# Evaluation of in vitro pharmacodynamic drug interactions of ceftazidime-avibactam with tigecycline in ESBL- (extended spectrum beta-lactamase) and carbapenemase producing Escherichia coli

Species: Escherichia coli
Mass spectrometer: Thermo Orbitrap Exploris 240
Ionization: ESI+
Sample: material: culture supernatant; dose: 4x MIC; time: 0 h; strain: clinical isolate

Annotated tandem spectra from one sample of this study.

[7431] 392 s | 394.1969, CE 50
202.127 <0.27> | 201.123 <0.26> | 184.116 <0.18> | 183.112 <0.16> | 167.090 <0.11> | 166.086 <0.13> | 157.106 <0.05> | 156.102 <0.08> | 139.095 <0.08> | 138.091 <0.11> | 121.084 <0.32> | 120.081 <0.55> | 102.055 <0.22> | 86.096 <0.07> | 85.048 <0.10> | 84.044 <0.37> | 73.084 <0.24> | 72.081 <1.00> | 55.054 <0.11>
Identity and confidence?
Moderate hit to Glu-Val-Phe, CC(C)C(NC(=O)C(N)CCC(=O)O)C(=O)NC(Cc1ccccc1)C(=O)O; C19H27N3O6 as [M+H]+. The formula is firmer than the structure. (Organic Polymers > Polypeptides).
Peaks: 55.054 C4H7+; 72.081 C4H10N+; 84.044 C4H6NO+; 86.096 C5H12N+; 102.055 C4H8NO2+; 120.081 C8H10N+; 138.091 C8H12NO+; 156.102 C8H14NO2+; 166.086 C9H12NO2+; 183.112 C9H15N2O2+; 201.123 C9H17N2O3+

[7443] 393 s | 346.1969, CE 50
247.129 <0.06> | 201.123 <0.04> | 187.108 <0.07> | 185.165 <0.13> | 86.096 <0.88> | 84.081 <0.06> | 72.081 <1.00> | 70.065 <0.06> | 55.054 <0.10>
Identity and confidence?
Ion C15H28N3O6+, likely [M+H]+ of C15H27N3O6; structure open. Class: Polypeptides.
Peaks: 55.054 C4H7+; 70.065 C4H8N+; 72.081 C4H10N+; 84.081 C5H10N+; 86.096 C5H12N+; 185.165 C10H21N2O+; 187.108 C8H15N2O3+; 201.123 C9H17N2O3+; 247.129 C10H19N2O5+ (C5H9NO lost)

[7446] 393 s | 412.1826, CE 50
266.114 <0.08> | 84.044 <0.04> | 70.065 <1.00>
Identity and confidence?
Ion C17H26N5O7+, likely [M+H]+ of C17H25N5O7; structure open.
Peaks: 70.065 C4H8N+; 84.044 C4H6NO+
Structure candidates for C17H25N5O7 [M+H]+, most likely first: CC(NC(=O)C1CCCN1C(=O)CNC(=O)C1CCC(=O)N1)C(=O)NCC(=O)O (in silico), p=22%; other, p=78%

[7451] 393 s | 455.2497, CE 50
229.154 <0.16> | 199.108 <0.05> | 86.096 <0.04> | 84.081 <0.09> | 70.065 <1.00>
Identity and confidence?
Ion C21H35N4O7+, likely [M+H]+ of C21H34N4O7; structure open.
Peaks: 70.065 C4H8N+; 84.081 C5H10N+; 86.096 C5H12N+; 199.108 C9H15N2O3+; 229.154 C11H21N2O3+

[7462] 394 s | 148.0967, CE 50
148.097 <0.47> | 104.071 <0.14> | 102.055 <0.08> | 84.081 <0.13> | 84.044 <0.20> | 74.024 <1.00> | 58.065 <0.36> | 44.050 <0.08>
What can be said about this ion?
Composition C6H14NO3+; not identified further.
Peaks: 44.050 C2H6N+; 58.065 C3H8N+ (C3H6O3 lost); 74.024 C2H4NO2+ (C4H10O lost); 84.044 C4H6NO+ (C2H8O2 lost); 84.081 C5H10N+ (CH2O2 + H2O lost); 102.055 C4H8NO2+ (C2H6O lost); 104.071 C4H10NO2+ (C2H4O lost); 148.097 C6H14NO3+ (precursor)
